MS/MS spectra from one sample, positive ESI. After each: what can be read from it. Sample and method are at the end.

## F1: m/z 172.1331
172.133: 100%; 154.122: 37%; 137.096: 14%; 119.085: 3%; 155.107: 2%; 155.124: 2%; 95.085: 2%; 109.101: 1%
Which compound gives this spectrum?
gabapentin, C9H17NO2, [M+H]+, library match (level 2). SMILES NCC1(CC(=O)O)CCCCC1. Observed at 2.4 min.
Assigned peaks: m/z 172.133 C9H18NO2+ (precursor); m/z 155.107 C9H15O2+ (NH3 lost); m/z 154.122 C9H16NO+ (H2O lost); m/z 137.096 C9H13O+ (H2O + NH3 lost); m/z 119.085 C9H11+ (2 H2O + NH3 lost)

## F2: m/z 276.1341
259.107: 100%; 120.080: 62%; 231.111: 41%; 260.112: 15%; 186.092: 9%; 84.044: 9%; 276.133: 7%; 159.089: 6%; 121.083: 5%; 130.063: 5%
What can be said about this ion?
Composition C14H18N3O3+; not identified further. Class: Carboxylic acids and derivatives. Estimated probability 1.00. Observed at 2.5 min.
Possible structures for C14H17N3O3 [M+H]+ (probability): Cyclo(S-Phe-S-Gln), NC(=O)CCC1NC(=O)C(Cc2ccccc2)NC1=O 30%; none of these 70%
Assigned peaks: m/z 276.133 C14H18N3O3+ (precursor); m/z 259.107 C14H15N2O3+ (NH3 lost); m/z 231.111 C13H15N2O2+ (CH3NO lost); m/z 120.080 C8H10N+ (C6H8N2O3 lost); m/z 84.044 C4H6NO+ (C10H12N2O2 lost)

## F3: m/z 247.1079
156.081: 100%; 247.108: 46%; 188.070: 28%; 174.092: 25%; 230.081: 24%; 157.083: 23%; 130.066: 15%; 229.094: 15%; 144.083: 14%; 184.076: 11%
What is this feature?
Likely formula C13H14N2O3 ([M+H]+, ion C13H15N2O3+). Estimated probability 0.91. Observed at 2.5 min.
Possible structures for C13H14N2O3 [M+H]+ (probability): O=C(O)C1Cc2c([nH]c3ccccc23)C(CO)N1 43%; 2-amino-5-(1H-indol-3-yl)-4-oxopentanoic acid, NC(CC(=O)Cc1c[nH]c2ccccc12)C(=O)O 4%; none of these 53%
Assigned peaks: m/z 247.108 C13H15N2O3+ (precursor); m/z 230.081 C13H12NO3+ (NH3 lost); m/z 188.070 C11H10NO2+ (C2H5NO lost); m/z 184.076 C12H10NO+ (CH5NO2 lost); m/z 156.081 C11H10N+ (C2H5NO3 lost)

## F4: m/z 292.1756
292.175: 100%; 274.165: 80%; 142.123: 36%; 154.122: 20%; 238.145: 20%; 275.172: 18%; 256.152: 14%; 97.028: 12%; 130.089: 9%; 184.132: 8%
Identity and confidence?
Likely formula C13H25NO6 ([M+H]+, ion C13H26NO6+). Class: Organooxygen compounds. Estimated probability 0.94. Observed at 2.6 min.
Assigned peaks: m/z 292.175 C13H26NO6+ (precursor); m/z 274.165 C13H24NO5+ (H2O lost); m/z 184.132 C10H18NO2+ (C3H8O4 lost); m/z 154.122 C9H16NO+ (C4H10O5 lost); m/z 142.123 C8H16NO+ (C5H10O5 lost); m/z 97.028 C5H5O2+ (C8H21NO4 lost)

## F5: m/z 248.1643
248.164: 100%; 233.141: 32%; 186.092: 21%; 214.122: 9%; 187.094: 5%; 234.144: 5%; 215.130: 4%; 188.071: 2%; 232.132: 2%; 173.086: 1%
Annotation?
Composition C15H22NO2+; not identified further. Estimated probability 0.96. Observed at 2.6 min.
Assigned peaks: m/z 248.164 C15H22NO2+ (precursor); m/z 233.141 C14H19NO2+•; m/z 232.132 C14H18NO2+ (CH4 lost); m/z 215.130 C14H17NO+•; m/z 214.122 C14H16NO+ (CH6O lost); m/z 186.092 C12H12NO+ (C3H10O lost)

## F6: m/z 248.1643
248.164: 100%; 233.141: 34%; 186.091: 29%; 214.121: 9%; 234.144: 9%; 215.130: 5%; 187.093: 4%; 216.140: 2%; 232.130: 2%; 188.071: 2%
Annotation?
Composition C15H22NO2+; not identified further. Estimated probability 0.96. Observed at 2.6 min.
Assigned peaks: m/z 248.164 C15H22NO2+ (precursor); m/z 233.141 C14H19NO2+•; m/z 215.130 C14H17NO+•; m/z 214.121 C14H16NO+ (CH6O lost); m/z 186.091 C12H12NO+ (C3H10O lost)

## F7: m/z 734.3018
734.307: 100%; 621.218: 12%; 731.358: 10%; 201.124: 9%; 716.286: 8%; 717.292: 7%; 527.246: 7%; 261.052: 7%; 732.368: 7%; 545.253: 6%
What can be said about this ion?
Unknown. Observed at 2.6 min.

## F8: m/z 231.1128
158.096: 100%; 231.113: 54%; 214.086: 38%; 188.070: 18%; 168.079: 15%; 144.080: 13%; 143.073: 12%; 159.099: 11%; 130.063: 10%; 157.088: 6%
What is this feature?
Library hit: Tetrahydroharman-3-carboxylic acid; C13H14N2O2; [M+H]+; CC1NC(C(=O)O)Cc2c1[nH]c1ccccc21. Observed at 2.6 min.
Assigned peaks: m/z 231.113 C13H15N2O2+ (precursor); m/z 214.086 C13H12NO2+ (NH3 lost); m/z 188.070 C11H10NO2+ (C2H5N lost); m/z 158.096 C11H12N+ (C2H3NO2 lost); m/z 144.080 C10H10N+ (C3H5NO2 lost); m/z 143.073 C10H9N+•

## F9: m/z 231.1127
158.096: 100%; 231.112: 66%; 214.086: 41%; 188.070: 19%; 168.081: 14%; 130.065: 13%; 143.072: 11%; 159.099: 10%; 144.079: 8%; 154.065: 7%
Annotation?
Putatively Tetrahydroharman-3-carboxylic acid (C13H14N2O2, [M+H]+): CC1NC(C(=O)O)Cc2c1[nH]c1ccccc21. Observed at 2.7 min.
Assigned peaks: m/z 231.112 C13H15N2O2+ (precursor); m/z 214.086 C13H12NO2+ (NH3 lost); m/z 188.070 C11H10NO2+ (C2H5N lost); m/z 168.081 C12H10N+ (CH5NO2 lost); m/z 158.096 C11H12N+ (C2H3NO2 lost); m/z 154.065 C11H8N+ (C2H7NO2 lost); m/z 144.079 C10H10N+ (C3H5NO2 lost); m/z 143.072 C10H9N+•; m/z 130.065 C9H8N+ indolylmethyl (quinolinium)

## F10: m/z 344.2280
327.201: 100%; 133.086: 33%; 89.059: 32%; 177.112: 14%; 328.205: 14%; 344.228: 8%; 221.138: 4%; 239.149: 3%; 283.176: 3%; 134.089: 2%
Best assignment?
Best structure, with high confidence: heptaethylene glycol, OCCOCCOCCOCCOCCOCCOCCO (C14H30O8, [M+NH4]+). Class: Organooxygen compounds. Estimated probability 0.97. Observed at 2.7 min.
Possible structures for C14H30O8 [M+NH4]+ (probability): heptaethylene glycol, OCCOCCOCCOCCOCCOCCOCCO 97%; none of these 3%
Assigned peaks: m/z 344.228 C14H34NO8+ (precursor); m/z 327.201 C14H31O8+ (NH3 lost); m/z 89.059 C4H9O2+ (piece *CCOCCO)

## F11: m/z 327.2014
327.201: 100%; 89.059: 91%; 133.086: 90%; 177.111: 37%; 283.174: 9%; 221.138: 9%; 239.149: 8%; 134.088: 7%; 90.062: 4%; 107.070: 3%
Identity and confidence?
Composition C14H31O8+; not identified further. Class: Organooxygen compounds. Estimated probability 1.00. Observed at 2.7 min.
Assigned peaks: m/z 327.201 C14H31O8+ (precursor); m/z 283.174 C12H27O7+ (C2H4O lost); m/z 239.149 C10H23O6+ (C4H8O2 lost); m/z 221.138 C10H21O5+ (C4H10O3 lost); m/z 89.059 C4H9O2+

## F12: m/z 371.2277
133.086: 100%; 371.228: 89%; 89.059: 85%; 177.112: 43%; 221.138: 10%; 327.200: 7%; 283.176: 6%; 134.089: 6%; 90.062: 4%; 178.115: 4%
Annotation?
Composition C16H35O9+; not identified further. Class: Organooxygen compounds. Estimated probability 0.99. Observed at 2.8 min.
Assigned peaks: m/z 371.228 C16H35O9+ (precursor); m/z 327.200 C14H31O8+ (C2H4O lost); m/z 221.138 C10H21O5+ (C6H14O4 lost); m/z 89.059 C4H9O2+

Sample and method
Organism: Homo sapiens
Instrument: maXis impact HD
Run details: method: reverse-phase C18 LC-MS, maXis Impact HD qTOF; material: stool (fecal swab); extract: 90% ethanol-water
Dataset: American Gut Phase 1 - Metabolomics
